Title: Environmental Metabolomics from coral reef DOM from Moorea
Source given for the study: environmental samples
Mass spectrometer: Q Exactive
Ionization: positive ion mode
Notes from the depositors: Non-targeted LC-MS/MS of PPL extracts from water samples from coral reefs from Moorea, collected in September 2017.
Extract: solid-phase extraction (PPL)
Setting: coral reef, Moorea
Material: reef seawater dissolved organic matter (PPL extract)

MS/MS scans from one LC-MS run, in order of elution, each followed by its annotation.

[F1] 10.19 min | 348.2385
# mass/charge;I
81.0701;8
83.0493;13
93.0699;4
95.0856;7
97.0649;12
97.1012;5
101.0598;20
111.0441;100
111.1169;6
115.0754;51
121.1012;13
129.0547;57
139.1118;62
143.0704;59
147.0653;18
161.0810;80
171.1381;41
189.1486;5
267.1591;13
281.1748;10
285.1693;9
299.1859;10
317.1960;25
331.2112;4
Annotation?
Ion formula C17H34NO6+; adduct and structure open. Likely class: Fatty Acyls. Confidence 1.00.
Peak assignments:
  317.1960: C16H29O6+ loss of CH5N
  299.1859: C16H27O5+ loss of CH7NO
  285.1693: C15H25O5+ loss of C2H9NO
  281.1748: C16H25O4+ loss of CH9NO2
  267.1591: C15H23O4+ loss of C2H11NO2
  189.1486: C10H21O3+ loss of C7H13NO3
  171.1381: C10H19O2+ loss of C7H15NO4
  161.0810: C7H13O4+ loss of C10H21NO2
  147.0653: C6H11O4+
  143.0704: C7H11O3+
  139.1118: C9H15O+
  129.0547: C6H9O3+
  121.1012: C9H13+
  115.0754: C6H11O2+
  111.1169: C8H15+
  111.0441: C6H7O2+
  101.0598: C5H9O2+
  97.1012: C7H13+
  97.0649: C6H9O+
  95.0856: C7H11+
  93.0699: C7H9+
  83.0493: C5H7O+
  81.0701: C6H9+

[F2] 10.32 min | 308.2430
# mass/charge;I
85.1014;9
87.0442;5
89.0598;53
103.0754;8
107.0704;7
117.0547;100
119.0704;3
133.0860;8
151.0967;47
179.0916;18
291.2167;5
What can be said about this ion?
Likely formula C15H30O5 ([M+NH4]+, ion C15H34NO5+). Confidence 0.97.
Peak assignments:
  291.2167: C15H31O5+ loss of NH3
  179.0916: C7H15O5+ loss of C8H19N
  151.0967: C6H15O4+ loss of C9H19NO
  133.0860: C6H13O3+ loss of C9H21NO2
  117.0547: C5H9O3+ loss of C10H25NO2
  107.0704: C4H11O3+
  103.0754: C5H11O2+
  89.0598: C4H9O2+
  87.0442: C4H7O2+
  85.1014: C6H13+
Structure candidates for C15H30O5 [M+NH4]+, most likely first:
  methyl 2-[2-(2-octoxyethoxy)ethoxy]acetate, CCCCCCCCOCCOCCOCC(=O)OC, p=0.08
  CCCCCCCCOCCOCCOCCOC=O (in silico), p=0.05
  something else, p=0.87

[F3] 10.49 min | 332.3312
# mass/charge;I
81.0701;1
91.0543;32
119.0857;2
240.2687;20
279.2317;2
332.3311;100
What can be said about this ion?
Ion formula C23H42N+; adduct and structure open. Likely class: Benzene and substituted derivatives. Confidence 1.00.
Peak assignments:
  332.3311: C23H42N+ precursor
  240.2687: C16H34N+ loss of C7H8
  119.0857: C9H11+
  91.0543: C7H7+

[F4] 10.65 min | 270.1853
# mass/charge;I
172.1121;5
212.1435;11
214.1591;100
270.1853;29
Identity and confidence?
Likely formula C18H23NO ([M+H]+, ion C18H24NO+). Likely class: Indoles and derivatives. Confidence 0.88.
Peak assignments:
  270.1853: C18H24NO+ precursor
  214.1591: C15H20N+ loss of C3H4O
  212.1435: C15H18N+ loss of C3H6O
  172.1121: C12H14N+ loss of C6H10O

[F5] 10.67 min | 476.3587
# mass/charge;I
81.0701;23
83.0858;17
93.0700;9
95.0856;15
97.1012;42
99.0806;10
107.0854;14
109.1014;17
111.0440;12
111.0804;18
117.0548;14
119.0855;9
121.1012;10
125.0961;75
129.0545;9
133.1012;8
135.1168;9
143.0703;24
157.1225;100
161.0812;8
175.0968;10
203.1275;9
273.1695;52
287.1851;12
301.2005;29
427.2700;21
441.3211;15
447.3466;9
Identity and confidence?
Likely formula C25H46O7 ([M+NH4]+, ion C25H50NO7+). Confidence 0.98.
Peak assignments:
  441.3211: C25H45O6+ loss of H2O + NH3
  301.2005: C16H29O5+ loss of C9H21NO2
  287.1851: C15H27O5+ loss of C10H23NO2
  273.1695: C14H25O5+
  203.1275: C10H19O4+
  175.0968: C8H15O4+
  161.0812: C7H13O4+
  157.1225: C9H17O2+
  143.0703: C7H11O3+
  135.1168: C10H15+
  133.1012: C10H13+
  129.0545: C6H9O3+
  125.0961: C8H13O+
  121.1012: C9H13+
  119.0855: C9H11+
  117.0548: C5H9O3+
  111.0804: C7H11O+
  111.0440: C6H7O2+
  109.1014: C8H13+
  107.0854: C8H11+
  99.0806: C6H11O+
  97.1012: C7H13+
  95.0856: C7H11+
  93.0700: C7H9+
  83.0858: C6H11+
  81.0701: C6H9+

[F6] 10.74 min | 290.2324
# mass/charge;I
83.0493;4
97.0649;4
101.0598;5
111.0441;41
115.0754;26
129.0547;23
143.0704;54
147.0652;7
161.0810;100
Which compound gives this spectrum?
Likely formula C15H28O4 ([M+NH4]+, ion C15H32NO4+). Confidence 0.96.
Peak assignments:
  161.0810: C7H13O4+ loss of C8H19N
  147.0652: C6H11O4+ loss of C9H21N
  143.0704: C7H11O3+ loss of C8H21NO
  129.0547: C6H9O3+ loss of C9H23NO
  115.0754: C6H11O2+ loss of C9H21NO2
  111.0441: C6H7O2+ loss of C9H25NO2
  101.0598: C5H9O2+ loss of C10H23NO2

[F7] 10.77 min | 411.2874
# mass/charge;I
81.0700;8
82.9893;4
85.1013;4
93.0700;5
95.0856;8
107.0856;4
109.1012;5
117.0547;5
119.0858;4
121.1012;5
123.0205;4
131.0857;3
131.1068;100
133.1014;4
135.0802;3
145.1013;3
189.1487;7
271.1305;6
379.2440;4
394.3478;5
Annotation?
Ion formula C25H40NaO3+; adduct and structure open. Another ion of the same compound would help confirm this. Confidence 0.93.
Peak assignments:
  271.1305: C15H20NaO3+ loss of C10H20
  189.1487: C10H21O3+
  133.1014: C10H13+
  131.1068: C7H15O2+
  121.1012: C9H13+
  117.0547: C5H9O3+
  109.1012: C8H13+
  95.0856: C7H11+
  93.0700: C7H9+
  81.0700: C6H9+

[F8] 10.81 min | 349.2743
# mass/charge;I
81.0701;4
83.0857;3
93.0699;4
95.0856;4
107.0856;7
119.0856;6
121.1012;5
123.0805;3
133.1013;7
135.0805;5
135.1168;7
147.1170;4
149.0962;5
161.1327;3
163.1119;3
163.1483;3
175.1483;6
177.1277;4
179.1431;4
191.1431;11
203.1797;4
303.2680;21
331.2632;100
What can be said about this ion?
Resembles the [M+H-H2O]+ spectrum of Prostaglandin A1 (CCCCCC(O)C=CC1C=CC(=O)C1CCCCCCC(=O)O, m/z 319.2268); the precursor differs by +C2H6. That gives C22H37O3+. Treat the relationship as a lead only.
Peak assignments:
  331.2632: C22H35O2+ loss of H2O
  303.2680: C21H35O+ loss of CH2O2
  203.1797: C15H23+ loss of C7H14O3
  191.1431: C13H19O+ loss of C9H18O2
  177.1277: C12H17O+ loss of C10H20O2
  175.1483: C13H19+ loss of C9H18O3
  163.1483: C12H19+ loss of C10H18O3
  163.1119: C11H15O+ loss of C11H22O2
  161.1327: C12H17+ loss of C10H20O3
  147.1170: C11H15+
  135.1168: C10H15+
  135.0805: C9H11O+
  133.1013: C10H13+
  123.0805: C8H11O+
  121.1012: C9H13+
  119.0856: C9H11+
  107.0856: C8H11+
  95.0856: C7H11+
  93.0699: C7H9+
  83.0857: C6H11+
  81.0701: C6H9+

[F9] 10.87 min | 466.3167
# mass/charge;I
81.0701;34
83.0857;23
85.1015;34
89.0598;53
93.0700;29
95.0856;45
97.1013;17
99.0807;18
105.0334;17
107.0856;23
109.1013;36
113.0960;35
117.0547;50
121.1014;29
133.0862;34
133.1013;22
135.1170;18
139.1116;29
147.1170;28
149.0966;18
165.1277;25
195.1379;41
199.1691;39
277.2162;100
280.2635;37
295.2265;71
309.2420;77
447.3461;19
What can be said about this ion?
Ion formula C26H44NO6+; adduct and structure open. Confidence 0.95.
Peak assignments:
  309.2420: C19H33O3+ loss of C7H11NO3
  295.2265: C18H31O3+ loss of C8H13NO3
  280.2635: C18H34NO+ loss of C8H10O5
  277.2162: C18H29O2+ loss of C8H15NO4
  199.1691: C12H23O2+
  195.1379: C12H19O2+
  165.1277: C11H17O+
  149.0966: C10H13O+
  147.1170: C11H15+
  139.1116: C9H15O+
  135.1170: C10H15+
  133.1013: C10H13+
  121.1014: C9H13+
  117.0547: C5H9O3+
  113.0960: C7H13O+
  109.1013: C8H13+
  107.0856: C8H11+
  105.0334: C7H5O+
  99.0807: C6H11O+
  97.1013: C7H13+
  95.0856: C7H11+
  93.0700: C7H9+
  85.1015: C6H13+
  83.0857: C6H11+
  81.0701: C6H9+

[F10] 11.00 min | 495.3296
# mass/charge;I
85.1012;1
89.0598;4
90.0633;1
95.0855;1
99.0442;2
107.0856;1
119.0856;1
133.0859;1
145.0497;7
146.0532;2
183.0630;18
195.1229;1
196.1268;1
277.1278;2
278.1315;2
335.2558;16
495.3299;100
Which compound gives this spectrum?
Likely formula C26H48O7 ([M+Na]+, ion C26H48NaO7+). Confidence 0.92.
Peak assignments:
  495.3299: C26H48NaO7+ precursor
  335.2558: C19H36NaO3+ loss of C7H12O4
  277.1278: C12H21O7+
  195.1229: C8H19O5+
  183.0630: C7H12NaO4+
  145.0497: C6H9O4+
  107.0856: C8H11+
  99.0442: C5H7O2+

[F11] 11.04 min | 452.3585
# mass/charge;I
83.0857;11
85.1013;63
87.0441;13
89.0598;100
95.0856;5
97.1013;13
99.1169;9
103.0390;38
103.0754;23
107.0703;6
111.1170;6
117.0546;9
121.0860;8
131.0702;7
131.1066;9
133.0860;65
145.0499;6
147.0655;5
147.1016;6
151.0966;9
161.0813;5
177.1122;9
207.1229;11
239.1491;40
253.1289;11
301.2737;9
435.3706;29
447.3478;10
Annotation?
Likely formula C23H46O7 ([M+NH4]+, ion C23H50NO7+). Confidence 0.96.
Peak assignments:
  301.2737: C18H37O3+ loss of C5H13NO4
  253.1289: C10H21O7+ loss of C13H29N
  239.1491: C10H23O6+
  207.1229: C9H19O5+
  177.1122: C8H17O4+
  161.0813: C7H13O4+
  151.0966: C6H15O4+
  147.1016: C7H15O3+
  147.0655: C6H11O4+
  145.0499: C6H9O4+
  133.0860: C6H13O3+
  131.1066: C7H15O2+
  131.0702: C6H11O3+
  121.0860: C5H13O3+
  117.0546: C5H9O3+
  111.1170: C8H15+
  107.0703: C4H11O3+
  103.0754: C5H11O2+
  103.0390: C4H7O3+
  99.1169: C7H15+
  97.1013: C7H13+
  95.0856: C7H11+
  89.0598: C4H9O2+
  87.0441: C4H7O2+
  85.1013: C6H13+
  83.0857: C6H11+

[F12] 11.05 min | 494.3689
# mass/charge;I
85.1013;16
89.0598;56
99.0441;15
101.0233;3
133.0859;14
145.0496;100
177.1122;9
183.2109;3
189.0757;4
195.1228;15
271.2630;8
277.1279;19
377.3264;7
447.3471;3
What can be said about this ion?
Likely formula C25H48O8 ([M+NH4]+, ion C25H52NO8+). Confidence 1.00.
Peak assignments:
  377.3264: C21H45O5+ loss of C4H7NO3
  271.2630: C17H35O2+
  195.1228: C8H19O5+
  177.1122: C8H17O4+
  145.0496: C6H9O4+
  133.0859: C6H13O3+
  99.0441: C5H7O2+
  89.0598: C4H9O2+
  85.1013: C6H13+
Structure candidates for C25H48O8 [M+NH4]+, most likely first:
  CCCCCCCCCCCCCOCCOCCOCCOCCOC(=O)CCC(=O)O (in silico), p=0.22
  something else, p=0.78

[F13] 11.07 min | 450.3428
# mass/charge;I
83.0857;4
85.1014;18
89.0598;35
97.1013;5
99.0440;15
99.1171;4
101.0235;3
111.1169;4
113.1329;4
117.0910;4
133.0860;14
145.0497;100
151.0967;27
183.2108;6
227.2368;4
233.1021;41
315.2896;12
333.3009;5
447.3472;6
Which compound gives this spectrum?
Likely formula C23H44O7 ([M+NH4]+, ion C23H48NO7+). Confidence 1.00.
Peak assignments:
  333.3009: C19H41O4+ loss of C4H7NO3
  315.2896: C19H39O3+ loss of C4H9NO4
  233.1021: C10H17O6+
  227.2368: C15H31O+
  183.2108: C13H27+
  151.0967: C6H15O4+
  145.0497: C6H9O4+
  133.0860: C6H13O3+
  117.0910: C6H13O2+
  111.1169: C8H15+
  99.1171: C7H15+
  99.0440: C5H7O2+
  97.1013: C7H13+
  89.0598: C4H9O2+
  85.1014: C6H13+
Structure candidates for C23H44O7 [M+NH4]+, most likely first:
  CCCCCCCCCCCCCOCCOCCOCCOC(=O)CCC(=O)O (in silico), p=0.21
  something else, p=0.79

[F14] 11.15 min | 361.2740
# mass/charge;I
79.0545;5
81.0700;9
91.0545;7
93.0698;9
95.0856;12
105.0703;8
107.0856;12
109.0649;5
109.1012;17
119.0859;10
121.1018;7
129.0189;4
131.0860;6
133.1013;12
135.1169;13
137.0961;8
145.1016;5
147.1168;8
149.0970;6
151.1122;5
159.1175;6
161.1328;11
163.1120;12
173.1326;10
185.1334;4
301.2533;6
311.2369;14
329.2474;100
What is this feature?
Level 3: related to the [M+H-2H2O]+ ion of Butaprost, CCCC1(C(O)CC=CC2C(O)CC(=O)C2CCCCCCC(=O)OC)CCC1, with -C (-12.0000 Da). That gives C23H37O3+. The formula is firmer than the structure.
Peak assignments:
  329.2474: C22H33O2+ loss of CH4O
  311.2369: C22H31O+ loss of CH6O2
  301.2533: C21H33O+ loss of C2H4O2
  185.1334: C14H17+ loss of C9H20O3
  173.1326: C13H17+ loss of C10H20O3
  161.1328: C12H17+
  159.1175: C12H15+
  147.1168: C11H15+
  145.1016: C11H13+
  135.1169: C10H15+
  133.1013: C10H13+
  131.0860: C10H11+
  121.1018: C9H13+
  119.0859: C9H11+
  109.1012: C8H13+
  109.0649: C7H9O+
  107.0856: C8H11+
  105.0703: C8H9+
  95.0856: C7H11+
  93.0698: C7H9+
  91.0545: C7H7+
  81.0700: C6H9+
  79.0545: C6H7+

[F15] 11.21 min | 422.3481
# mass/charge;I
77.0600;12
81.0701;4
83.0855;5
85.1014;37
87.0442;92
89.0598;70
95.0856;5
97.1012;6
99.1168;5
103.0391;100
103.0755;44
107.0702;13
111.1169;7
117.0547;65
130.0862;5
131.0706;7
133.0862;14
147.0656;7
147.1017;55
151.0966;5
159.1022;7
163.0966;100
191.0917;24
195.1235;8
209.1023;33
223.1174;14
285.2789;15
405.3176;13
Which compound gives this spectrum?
Likely formula C22H44O6 ([M+NH4]+, ion C22H48NO6+). Confidence 0.98.
Peak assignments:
  285.2789: C18H37O2+ loss of C4H11NO4
  223.1174: C9H19O6+ loss of C13H29N
  209.1023: C8H17O6+
  195.1235: C8H19O5+
  191.0917: C8H15O5+
  163.0966: C7H15O4+
  159.1022: C8H15O3+
  151.0966: C6H15O4+
  147.1017: C7H15O3+
  147.0656: C6H11O4+
  131.0706: C6H11O3+
  117.0547: C5H9O3+
  111.1169: C8H15+
  107.0702: C4H11O3+
  103.0755: C5H11O2+
  103.0391: C4H7O3+
  99.1168: C7H15+
  97.1012: C7H13+
  95.0856: C7H11+
  87.0442: C4H7O2+
  85.1014: C6H13+
  83.0855: C6H11+
  81.0701: C6H9+
  77.0600: C3H9O2+
Structure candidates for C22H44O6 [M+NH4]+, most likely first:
  2-[2-[2-(2-tetradecoxyethoxy)ethoxy]ethoxy]acetic acid, CCCCCCCCCCCCCCOCCOCCOCCOCC(=O)O, p=0.18
  something else, p=0.82

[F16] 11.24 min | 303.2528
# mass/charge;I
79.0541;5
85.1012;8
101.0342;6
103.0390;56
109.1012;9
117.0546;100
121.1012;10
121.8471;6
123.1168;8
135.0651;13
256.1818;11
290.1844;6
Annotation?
Likely formula C17H34O4 ([M+H]+, ion C17H35O4+). Confidence 0.95.
Peak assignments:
  135.0651: C5H11O4+ loss of C12H24
  123.1168: C9H15+ loss of C8H20O4
  121.1012: C9H13+ loss of C8H22O4
  117.0546: C5H9O3+ loss of C12H26O
  109.1012: C8H13+ loss of C9H22O4
  103.0390: C4H7O3+
  85.1012: C6H13+
  79.0541: C6H7+

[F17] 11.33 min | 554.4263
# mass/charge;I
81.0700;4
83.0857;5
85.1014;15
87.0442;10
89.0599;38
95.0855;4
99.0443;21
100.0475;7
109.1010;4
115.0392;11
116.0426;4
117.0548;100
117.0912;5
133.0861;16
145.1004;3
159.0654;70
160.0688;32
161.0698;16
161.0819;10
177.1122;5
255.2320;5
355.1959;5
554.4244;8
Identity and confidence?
Likely formula C28H56O9 ([M+NH4]+, ion C28H60NO9+). Confidence 0.98.
Peak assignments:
  554.4244: C28H60NO9+ precursor
  355.1959: C15H31O9+ loss of C13H29N
  255.2320: C16H31O2+
  177.1122: C8H17O4+
  161.0819: C7H13O4+
  159.0654: C7H11O4+
  133.0861: C6H13O3+
  117.0912: C6H13O2+
  117.0548: C5H9O3+
  115.0392: C5H7O3+
  109.1010: C8H13+
  99.0443: C5H7O2+
  95.0855: C7H11+
  89.0599: C4H9O2+
  87.0442: C4H7O2+
  85.1014: C6H13+
  83.0857: C6H11+
  81.0700: C6H9+
Structure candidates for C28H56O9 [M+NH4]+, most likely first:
  CCCCCCCCCCCCCOCCOCCOCCOCCOCCOCCOCC(=O)OC, p=0.29
  CCCCCCCCCCCCCOCCOCCOCCOCCOCCOCCOCCC(=O)O, p=0.19
  something else, p=0.52

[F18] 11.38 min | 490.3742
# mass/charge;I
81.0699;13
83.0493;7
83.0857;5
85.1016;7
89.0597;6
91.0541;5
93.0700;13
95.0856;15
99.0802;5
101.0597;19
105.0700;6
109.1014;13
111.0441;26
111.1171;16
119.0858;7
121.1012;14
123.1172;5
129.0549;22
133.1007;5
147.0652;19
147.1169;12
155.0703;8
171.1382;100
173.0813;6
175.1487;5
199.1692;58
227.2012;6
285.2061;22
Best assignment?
Likely formula C26H48O7 ([M+NH4]+, ion C26H52NO7+). Likely class: Fatty Acyls. Confidence 0.94.
Peak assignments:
  285.2061: C16H29O4+
  227.2012: C14H27O2+
  199.1692: C12H23O2+
  175.1487: C13H19+
  173.0813: C8H13O4+
  171.1382: C10H19O2+
  155.0703: C8H11O3+
  147.1169: C11H15+
  147.0652: C6H11O4+
  133.1007: C10H13+
  129.0549: C6H9O3+
  123.1172: C9H15+
  121.1012: C9H13+
  119.0858: C9H11+
  111.1171: C8H15+
  111.0441: C6H7O2+
  109.1014: C8H13+
  105.0700: C8H9+
  101.0597: C5H9O2+
  99.0802: C6H11O+
  95.0856: C7H11+
  93.0700: C7H9+
  91.0541: C7H7+
  85.1016: C6H13+
  83.0857: C6H11+
  83.0493: C5H7O+
  81.0699: C6H9+

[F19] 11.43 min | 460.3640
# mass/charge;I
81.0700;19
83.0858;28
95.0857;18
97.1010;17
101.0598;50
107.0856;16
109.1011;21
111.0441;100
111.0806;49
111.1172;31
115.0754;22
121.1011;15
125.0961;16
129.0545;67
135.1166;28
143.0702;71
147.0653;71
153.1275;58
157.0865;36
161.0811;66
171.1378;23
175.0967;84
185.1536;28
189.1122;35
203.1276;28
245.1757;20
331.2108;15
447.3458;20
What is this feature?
Likely formula C25H46O6 ([M+NH4]+, ion C25H50NO6+). Confidence 0.96.
Peak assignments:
  331.2108: C17H31O6+ loss of C8H19N
  245.1757: C13H25O4+
  203.1276: C10H19O4+
  189.1122: C9H17O4+
  185.1536: C11H21O2+
  175.0967: C8H15O4+
  171.1378: C10H19O2+
  161.0811: C7H13O4+
  157.0865: C8H13O3+
  153.1275: C10H17O+
  147.0653: C6H11O4+
  143.0702: C7H11O3+
  135.1166: C10H15+
  129.0545: C6H9O3+
  125.0961: C8H13O+
  121.1011: C9H13+
  115.0754: C6H11O2+
  111.1172: C8H15+
  111.0806: C7H11O+
  111.0441: C6H7O2+
  109.1011: C8H13+
  107.0856: C8H11+
  101.0598: C5H9O2+
  97.1010: C7H13+
  95.0857: C7H11+
  83.0858: C6H11+
  81.0700: C6H9+

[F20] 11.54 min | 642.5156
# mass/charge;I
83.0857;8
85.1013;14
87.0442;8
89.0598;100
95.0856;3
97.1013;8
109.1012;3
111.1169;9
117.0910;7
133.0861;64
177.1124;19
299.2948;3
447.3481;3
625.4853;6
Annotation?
Level 3: related to the [M+NH4]+ ion of Polidocanol, CCCCCCCCCCCCOCCOCCOCCOCCOCCOCCOCCOCCOCCO, with +C3H6 (+42.0470 Da). So [M+NH4]+ of C33H68O10. The scaffold is a hypothesis.
Peak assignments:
  299.2948: C19H39O2+
  177.1124: C8H17O4+
  133.0861: C6H13O3+
  117.0910: C6H13O2+
  111.1169: C8H15+
  97.1013: C7H13+
  89.0598: C4H9O2+
  87.0442: C4H7O2+
  85.1013: C6H13+
  83.0857: C6H11+

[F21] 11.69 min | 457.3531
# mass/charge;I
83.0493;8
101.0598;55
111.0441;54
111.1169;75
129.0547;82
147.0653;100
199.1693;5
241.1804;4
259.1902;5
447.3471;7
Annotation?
Likely formula C26H48O6 ([M+H]+, ion C26H49O6+). Likely class: Fatty Acyls. Confidence 0.78.
Peak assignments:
  259.1902: C14H27O4+ loss of C12H22O2
  199.1693: C12H23O2+
  147.0653: C6H11O4+
  129.0547: C6H9O3+
  111.1169: C8H15+
  111.0441: C6H7O2+
  101.0598: C5H9O2+
  83.0493: C5H7O+

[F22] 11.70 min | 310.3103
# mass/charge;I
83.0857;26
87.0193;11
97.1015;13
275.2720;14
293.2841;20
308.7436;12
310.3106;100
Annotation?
Ion formula C20H40NO+; adduct and structure open. Confidence 0.94.
Peak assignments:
  310.3106: C20H40NO+ precursor
  293.2841: C20H37O+ loss of NH3
  97.1015: C7H13+
  83.0857: C6H11+
